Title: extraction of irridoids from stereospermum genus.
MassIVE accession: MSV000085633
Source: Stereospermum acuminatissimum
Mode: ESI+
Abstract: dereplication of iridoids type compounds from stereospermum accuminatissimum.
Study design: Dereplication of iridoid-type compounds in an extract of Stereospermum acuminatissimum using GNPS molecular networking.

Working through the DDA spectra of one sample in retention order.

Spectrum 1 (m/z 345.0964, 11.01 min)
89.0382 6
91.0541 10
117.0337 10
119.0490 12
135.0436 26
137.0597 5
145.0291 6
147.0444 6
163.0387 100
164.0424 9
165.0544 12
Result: Ion formula C18H17O7+; adduct and structure open. Likely class: Cinnamic acids and derivatives.
Peak formulas, by exact mass: 89.0382 C7H5+; 91.0541 C7H7+; 117.0337 C8H5O+; 119.0490 C8H7O+; 135.0436 C8H7O2+; 137.0597 C8H9O2+; 145.0291 C9H5O2+; 147.0444 C9H7O2+; 163.0387 C9H7O3+; 165.0544 C9H9O3+

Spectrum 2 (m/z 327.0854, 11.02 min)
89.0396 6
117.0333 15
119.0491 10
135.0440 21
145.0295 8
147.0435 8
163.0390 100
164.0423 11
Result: Ion formula C18H15O6+; adduct and structure open.
Peak formulas, by exact mass: 117.0333 C8H5O+; 119.0491 C8H7O+; 135.0440 C8H7O2+; 147.0435 C9H7O2+; 163.0390 C9H7O3+

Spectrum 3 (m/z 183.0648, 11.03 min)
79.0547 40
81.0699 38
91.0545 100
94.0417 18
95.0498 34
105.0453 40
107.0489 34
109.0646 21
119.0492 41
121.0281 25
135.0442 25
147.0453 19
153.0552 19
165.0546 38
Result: Ion formula C9H11O4+; adduct and structure open.
Peak formulas, by exact mass: 79.0547 C6H7+; 81.0699 C6H9+; 91.0545 C7H7+ (C2H4O4 lost); 94.0417 C6H6O+•; 95.0498 C6H7O+ (C3H4O3 lost); 107.0489 C7H7O+ (C2H4O3 lost); 109.0646 C7H9O+ (C2H2O3 lost); 119.0492 C8H7O+ (CH2O2 + H2O lost); 121.0281 C7H5O2+ (C2H6O2 lost); 135.0442 C8H7O2+ (CH4O2 lost); 153.0552 C8H9O3+ (CH2O lost); 165.0546 C9H9O3+ (H2O lost)

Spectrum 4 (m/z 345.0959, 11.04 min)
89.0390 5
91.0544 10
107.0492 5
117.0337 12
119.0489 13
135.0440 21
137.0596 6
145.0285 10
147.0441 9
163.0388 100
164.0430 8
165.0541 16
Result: Ion formula C18H17O7+; adduct and structure open.
Peak formulas, by exact mass: 89.0390 C7H5+; 91.0544 C7H7+; 107.0492 C7H7O+; 117.0337 C8H5O+; 119.0489 C8H7O+; 135.0440 C8H7O2+; 137.0596 C8H9O2+; 145.0285 C9H5O2+; 147.0441 C9H7O2+; 163.0388 C9H7O3+; 165.0541 C9H9O3+

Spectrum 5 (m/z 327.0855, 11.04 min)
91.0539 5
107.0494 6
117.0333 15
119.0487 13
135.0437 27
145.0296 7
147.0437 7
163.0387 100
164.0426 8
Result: Ion formula C18H15O6+; adduct and structure open.
Peak formulas, by exact mass: 91.0539 C7H7+; 107.0494 C7H7O+; 117.0333 C8H5O+; 119.0487 C8H7O+; 135.0437 C8H7O2+; 147.0437 C9H7O2+; 163.0387 C9H7O3+

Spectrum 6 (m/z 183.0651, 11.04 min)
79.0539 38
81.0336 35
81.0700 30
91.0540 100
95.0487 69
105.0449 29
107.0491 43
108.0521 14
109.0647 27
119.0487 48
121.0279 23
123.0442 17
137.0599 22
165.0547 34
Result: Ion C9H11O4+, likely [M+H]+ of C9H10O4; structure open.
Peak formulas, by exact mass: 79.0539 C6H7+; 81.0336 C5H5O+; 81.0700 C6H9+; 91.0540 C7H7+ (C2H4O4 lost); 95.0487 C6H7O+ (C3H4O3 lost); 107.0491 C7H7O+ (C2H4O3 lost); 109.0647 C7H9O+ (C2H2O3 lost); 119.0487 C8H7O+ (CH2O2 + H2O lost); 121.0279 C7H5O2+ (C2H6O2 lost); 123.0442 C7H7O2+ (C2H4O2 lost); 137.0599 C8H9O2+ (CH2O2 lost); 165.0547 C9H9O3+ (H2O lost)

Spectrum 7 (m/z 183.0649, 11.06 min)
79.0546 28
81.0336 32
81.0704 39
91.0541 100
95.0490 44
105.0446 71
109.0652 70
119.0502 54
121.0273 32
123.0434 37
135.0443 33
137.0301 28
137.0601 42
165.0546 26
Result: Ion C9H11O4+, likely [M+H]+ of C9H10O4; structure open.
Peak formulas, by exact mass: 79.0546 C6H7+; 81.0336 C5H5O+; 81.0704 C6H9+; 91.0541 C7H7+ (C2H4O4 lost); 95.0490 C6H7O+ (C3H4O3 lost); 109.0652 C7H9O+ (C2H2O3 lost); 123.0434 C7H7O2+ (C2H4O2 lost); 135.0443 C8H7O2+ (CH4O2 lost); 137.0601 C8H9O2+ (CH2O2 lost); 165.0546 C9H9O3+ (H2O lost)

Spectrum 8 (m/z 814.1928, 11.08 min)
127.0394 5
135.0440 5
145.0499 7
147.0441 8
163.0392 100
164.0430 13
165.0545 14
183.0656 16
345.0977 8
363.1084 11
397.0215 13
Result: Unassigned.

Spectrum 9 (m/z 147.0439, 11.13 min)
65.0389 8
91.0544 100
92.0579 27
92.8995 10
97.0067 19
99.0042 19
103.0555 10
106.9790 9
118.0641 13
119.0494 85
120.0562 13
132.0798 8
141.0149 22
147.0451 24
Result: Ion formula C9H7O2+; adduct and structure open.
Peak formulas, by exact mass: 65.0389 C5H5+ (C4H2O2 lost); 91.0544 C7H7+ (C2O2 lost); 119.0494 C8H7O+ (CO lost); 147.0451 C9H7O2+ precursor

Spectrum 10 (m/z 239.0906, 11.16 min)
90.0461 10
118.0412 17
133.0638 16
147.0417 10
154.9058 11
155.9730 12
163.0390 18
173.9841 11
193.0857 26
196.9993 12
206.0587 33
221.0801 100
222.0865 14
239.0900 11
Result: Ion formula C12H15O5+; adduct and structure open.
Peak formulas, by exact mass: 90.0461 C7H6+•; 118.0412 C8H6O+•; 133.0638 C9H9O+; 163.0390 C9H7O3+ (C3H8O2 lost); 193.0857 C11H13O3+ (CH2O2 lost); 221.0801 C12H13O4+ (H2O lost); 239.0900 C12H15O5+ precursor

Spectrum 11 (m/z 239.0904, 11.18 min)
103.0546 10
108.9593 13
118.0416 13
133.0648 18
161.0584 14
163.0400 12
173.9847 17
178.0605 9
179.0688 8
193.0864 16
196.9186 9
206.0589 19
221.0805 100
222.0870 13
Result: Ion C12H15O5+, likely [M+H]+ of C12H14O5; structure open.
Possible structures for C12H14O5 [M+H]+ (probability): 0.05 COc1cc2c(c(O)c1OC)C(=O)OC(C)C2; 0.05 COc1cc2c(c(OC)c1O)C(=O)OC(C)C2 (in silico); 0.90 something else
Peak formulas, by exact mass: 103.0546 C8H7+; 118.0416 C8H6O+•; 133.0648 C9H9O+; 163.0400 C9H7O3+ (C3H8O2 lost); 193.0864 C11H13O3+ (CH2O2 lost); 221.0805 C12H13O4+ (H2O lost)

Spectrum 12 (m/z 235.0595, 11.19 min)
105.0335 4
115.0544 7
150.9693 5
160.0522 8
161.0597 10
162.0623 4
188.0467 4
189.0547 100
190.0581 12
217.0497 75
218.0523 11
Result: Ion C12H11O5+, likely [M+H]+ of C12H10O5; structure open.
Possible structures for C12H10O5 [M+H]+ (probability): 0.12 Cc1cc(=O)c2c(CC(=O)O)cc(O)cc2o1; 0.08 Anhydrobrazilic Acid, COc1ccc2c(=O)c(CC(=O)O)coc2c1; 0.04 6-acetyl-5,7-dihydroxy-2-methylchromen-4-one, CC(=O)c1c(O)cc2oc(C)cc(=O)c2c1O; 0.76 something else
Peak formulas, by exact mass: 105.0335 C7H5O+; 115.0544 C9H7+; 161.0597 C10H9O2+ (C2H2O3 lost); 189.0547 C11H9O3+ (CH2O2 lost); 217.0497 C12H9O4+ (H2O lost)

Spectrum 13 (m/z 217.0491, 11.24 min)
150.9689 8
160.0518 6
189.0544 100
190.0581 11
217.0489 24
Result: Ion formula C12H9O4+; adduct and structure open. Another ion of the same compound would help confirm this.
Peak formulas, by exact mass: 189.0544 C11H9O3+ (CO lost); 217.0489 C12H9O4+ precursor

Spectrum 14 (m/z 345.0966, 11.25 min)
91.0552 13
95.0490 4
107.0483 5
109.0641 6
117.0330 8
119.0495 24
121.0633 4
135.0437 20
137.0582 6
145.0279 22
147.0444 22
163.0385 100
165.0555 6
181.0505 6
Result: Ion formula C18H17O7+; adduct and structure open. Likely class: Cinnamic acids and derivatives.
Peak formulas, by exact mass: 91.0552 C7H7+; 95.0490 C6H7O+; 107.0483 C7H7O+; 109.0641 C7H9O+; 117.0330 C8H5O+; 119.0495 C8H7O+; 135.0437 C8H7O2+; 145.0279 C9H5O2+; 147.0444 C9H7O2+; 163.0385 C9H7O3+; 165.0555 C9H9O3+; 181.0505 C9H9O4+

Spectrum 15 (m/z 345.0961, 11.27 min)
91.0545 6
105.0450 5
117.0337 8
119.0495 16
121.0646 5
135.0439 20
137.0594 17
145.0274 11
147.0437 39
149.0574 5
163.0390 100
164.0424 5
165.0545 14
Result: Ion formula C18H17O7+; adduct and structure open. Likely class: Cinnamic acids and derivatives.
Peak formulas, by exact mass: 91.0545 C7H7+; 117.0337 C8H5O+; 119.0495 C8H7O+; 121.0646 C8H9O+; 135.0439 C8H7O2+; 137.0594 C8H9O2+; 147.0437 C9H7O2+; 163.0390 C9H7O3+; 165.0545 C9H9O3+

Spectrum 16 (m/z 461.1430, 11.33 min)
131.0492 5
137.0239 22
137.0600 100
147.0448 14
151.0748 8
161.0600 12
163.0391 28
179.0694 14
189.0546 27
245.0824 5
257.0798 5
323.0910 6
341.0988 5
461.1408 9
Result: Ion formula C23H25O10+; adduct and structure open.
Peak formulas, by exact mass: 131.0492 C9H7O+; 137.0239 C7H5O3+; 137.0600 C8H9O2+; 147.0448 C9H7O2+; 151.0748 C9H11O2+; 161.0600 C10H9O2+; 163.0391 C9H7O3+; 179.0694 C10H11O3+; 189.0546 C11H9O3+; 323.0910 C19H15O5+; 461.1408 C23H25O10+ precursor

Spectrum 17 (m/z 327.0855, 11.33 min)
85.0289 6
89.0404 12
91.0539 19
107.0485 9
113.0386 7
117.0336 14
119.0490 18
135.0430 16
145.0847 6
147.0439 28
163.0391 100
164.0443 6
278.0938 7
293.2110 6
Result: Ion formula C18H15O6+; adduct and structure open.
Peak formulas, by exact mass: 85.0289 C4H5O2+; 91.0539 C7H7+; 107.0485 C7H7O+; 113.0386 C9H5+; 117.0336 C8H5O+; 119.0490 C8H7O+; 147.0439 C9H7O2+; 163.0391 C9H7O3+

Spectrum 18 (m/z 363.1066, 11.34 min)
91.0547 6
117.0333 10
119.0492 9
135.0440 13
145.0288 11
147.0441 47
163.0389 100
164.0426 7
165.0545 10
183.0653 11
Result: Level 3: related to the [M+H-H2O]+ ion of Chlorogenic Acid, O=C(C=Cc1ccc(O)c(O)c1)OC1CC(O)(C(=O)O)CC(O)C1O, with +C2H2 (+26.0157 Da). That gives C18H19O8+. The link is tentative.
Peak formulas, by exact mass: 117.0333 C8H5O+; 135.0440 C8H7O2+; 145.0288 C9H5O2+; 147.0441 C9H7O2+; 163.0389 C9H7O3+

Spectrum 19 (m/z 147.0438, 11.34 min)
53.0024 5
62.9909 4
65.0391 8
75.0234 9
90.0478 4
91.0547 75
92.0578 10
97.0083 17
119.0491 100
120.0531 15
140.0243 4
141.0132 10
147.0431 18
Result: Ion formula C9H7O2+; adduct and structure open. Possibly formed in the source.
Peak formulas, by exact mass: 53.0024 C3HO+ (C6H6O lost); 65.0391 C5H5+ (C4H2O2 lost); 91.0547 C7H7+ (C2O2 lost); 119.0491 C8H7O+ (CO lost); 147.0431 C9H7O2+ precursor

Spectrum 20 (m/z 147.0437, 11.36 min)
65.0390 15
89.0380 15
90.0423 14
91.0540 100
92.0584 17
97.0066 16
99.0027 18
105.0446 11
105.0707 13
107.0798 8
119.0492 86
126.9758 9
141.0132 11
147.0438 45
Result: Ion formula C9H7O2+; adduct and structure open. Possibly formed in the source.
Peak formulas, by exact mass: 65.0390 C5H5+ (C4H2O2 lost); 89.0380 C7H5+ (C2H2O2 lost); 91.0540 C7H7+ (C2O2 lost); 119.0492 C8H7O+ (CO lost); 147.0438 C9H7O2+ precursor

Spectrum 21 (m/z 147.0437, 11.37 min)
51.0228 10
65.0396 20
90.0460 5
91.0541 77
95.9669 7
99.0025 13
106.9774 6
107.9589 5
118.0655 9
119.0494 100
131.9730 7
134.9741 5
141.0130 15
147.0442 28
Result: Ion formula C9H7O2+; adduct and structure open. Possibly formed in the source.
Peak formulas, by exact mass: 51.0228 C4H3+ (C5H4O2 lost); 65.0396 C5H5+ (C4H2O2 lost); 91.0541 C7H7+ (C2O2 lost); 119.0494 C8H7O+ (CO lost); 147.0442 C9H7O2+ precursor

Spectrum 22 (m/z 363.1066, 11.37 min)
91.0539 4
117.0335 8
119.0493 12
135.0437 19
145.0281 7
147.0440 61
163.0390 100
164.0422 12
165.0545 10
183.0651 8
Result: Ion C18H19O8+, likely [M+H]+ of C18H18O8; structure open.
Peak formulas, by exact mass: 91.0539 C7H7+; 117.0335 C8H5O+; 119.0493 C8H7O+; 135.0437 C8H7O2+; 145.0281 C9H5O2+; 147.0440 C9H7O2+; 163.0390 C9H7O3+; 165.0545 C9H9O3+; 183.0651 C9H11O4+

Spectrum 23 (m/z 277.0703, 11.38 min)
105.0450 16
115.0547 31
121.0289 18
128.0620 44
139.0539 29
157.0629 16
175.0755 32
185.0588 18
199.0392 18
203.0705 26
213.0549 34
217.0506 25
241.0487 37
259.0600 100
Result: Ion formula C14H13O6+; adduct and structure open.
Peak formulas, by exact mass: 115.0547 C9H7+; 121.0289 C7H5O2+; 128.0620 C10H8+•; 139.0539 C11H7+; 175.0755 C11H11O2+; 185.0588 C12H9O2+ (C2H4O4 lost); 199.0392 C12H7O3+ (C2H6O3 lost); 203.0705 C12H11O3+ (C2H2O3 lost); 213.0549 C13H9O3+ (CH2O2 + H2O lost); 241.0487 C14H9O4+ (2 H2O lost); 259.0600 C14H11O5+ (H2O lost)

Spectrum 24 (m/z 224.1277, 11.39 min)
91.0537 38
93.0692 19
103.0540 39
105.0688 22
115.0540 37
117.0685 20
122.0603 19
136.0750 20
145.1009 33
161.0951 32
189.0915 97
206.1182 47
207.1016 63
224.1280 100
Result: Ion formula C12H18NO3+; adduct and structure open.
Peak formulas, by exact mass: 91.0537 C7H7+; 93.0692 C7H9+; 103.0540 C8H7+; 115.0540 C9H7+; 122.0603 C7H8NO+; 136.0750 C8H10NO+ (C4H8O2 lost); 145.1009 C11H13+ (CH5NO3 lost); 161.0951 C11H13O+ (CH5NO2 lost); 189.0915 C12H13O2+ (H2O + NH3 lost); 206.1182 C12H16NO2+ (H2O lost); 207.1016 C12H15O3+ (NH3 lost); 224.1280 C12H18NO3+ precursor

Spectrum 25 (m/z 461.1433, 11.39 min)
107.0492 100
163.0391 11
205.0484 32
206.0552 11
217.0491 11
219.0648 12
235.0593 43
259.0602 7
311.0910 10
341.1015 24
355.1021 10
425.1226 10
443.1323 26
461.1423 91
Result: Ion C23H25O10+, likely [M+H]+ of C23H24O10; structure open.
Peak formulas, by exact mass: 107.0492 C7H7O+; 163.0391 C9H7O3+; 217.0491 C12H9O4+; 219.0648 C12H11O4+; 235.0593 C12H11O5+; 259.0602 C14H11O5+; 311.0910 C18H15O5+; 341.1015 C19H17O6+; 355.1021 C16H19O9+; 425.1226 C23H21O8+ (2 H2O lost); 443.1323 C23H23O9+ (H2O lost); 461.1423 C23H25O10+ precursor

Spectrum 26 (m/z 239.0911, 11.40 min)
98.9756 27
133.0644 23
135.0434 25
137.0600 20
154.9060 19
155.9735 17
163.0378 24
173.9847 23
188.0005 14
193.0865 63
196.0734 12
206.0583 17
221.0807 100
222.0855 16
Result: Ion formula C12H15O5+; adduct and structure open.
Peak formulas, by exact mass: 133.0644 C9H9O+; 135.0434 C8H7O2+; 137.0600 C8H9O2+; 193.0865 C11H13O3+ (CH2O2 lost); 196.0734 C10H12O4+•; 206.0583 C11H10O4+•; 221.0807 C12H13O4+ (H2O lost)

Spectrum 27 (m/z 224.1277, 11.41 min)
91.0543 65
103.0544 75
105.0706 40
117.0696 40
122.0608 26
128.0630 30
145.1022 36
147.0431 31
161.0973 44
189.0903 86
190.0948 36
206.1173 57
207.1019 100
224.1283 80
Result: Ion formula C12H18NO3+; adduct and structure open.
Peak formulas, by exact mass: 91.0543 C7H7+; 103.0544 C8H7+; 105.0706 C8H9+; 117.0696 C9H9+; 122.0608 C7H8NO+; 128.0630 C10H8+•; 189.0903 C12H13O2+ (H2O + NH3 lost); 206.1173 C12H16NO2+ (H2O lost); 207.1019 C12H15O3+ (NH3 lost); 224.1283 C12H18NO3+ precursor

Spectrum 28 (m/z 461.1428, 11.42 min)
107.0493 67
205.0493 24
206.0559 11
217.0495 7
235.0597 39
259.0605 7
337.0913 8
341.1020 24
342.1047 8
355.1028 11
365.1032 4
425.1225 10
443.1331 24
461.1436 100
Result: Ion C23H25O10+, likely [M+H]+ of C23H24O10; structure open.
Peak formulas, by exact mass: 107.0493 C7H7O+; 205.0493 C11H9O4+; 217.0495 C12H9O4+; 235.0597 C12H11O5+; 259.0605 C14H11O5+; 337.0913 C16H17O8+; 341.1020 C19H17O6+; 355.1028 C16H19O9+; 365.1032 C21H17O6+ (C2H8O4 lost); 425.1225 C23H21O8+ (2 H2O lost); 443.1331 C23H23O9+ (H2O lost); 461.1436 C23H25O10+ precursor

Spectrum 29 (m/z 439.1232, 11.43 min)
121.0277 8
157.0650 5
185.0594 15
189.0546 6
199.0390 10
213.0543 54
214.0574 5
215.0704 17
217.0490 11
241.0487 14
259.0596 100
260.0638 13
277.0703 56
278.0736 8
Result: Ion C20H23O11+, likely [M+H]+ of C20H22O11; structure open.
Peak formulas, by exact mass: 121.0277 C7H5O2+; 157.0650 C11H9O+; 185.0594 C12H9O2+; 189.0546 C11H9O3+; 199.0390 C12H7O3+; 213.0543 C13H9O3+; 215.0704 C13H11O3+; 217.0490 C12H9O4+; 241.0487 C14H9O4+; 259.0596 C14H11O5+; 277.0703 C14H13O6+

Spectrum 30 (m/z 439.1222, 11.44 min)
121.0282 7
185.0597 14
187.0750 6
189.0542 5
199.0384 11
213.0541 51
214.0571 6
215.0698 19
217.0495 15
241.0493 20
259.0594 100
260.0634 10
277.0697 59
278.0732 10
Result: Ion C20H23O11+, likely [M+H]+ of C20H22O11; structure open.
Peak formulas, by exact mass: 121.0282 C7H5O2+; 185.0597 C12H9O2+; 187.0750 C12H11O2+; 189.0542 C11H9O3+; 199.0384 C12H7O3+; 213.0541 C13H9O3+; 215.0698 C13H11O3+; 217.0495 C12H9O4+; 241.0493 C14H9O4+; 259.0594 C14H11O5+
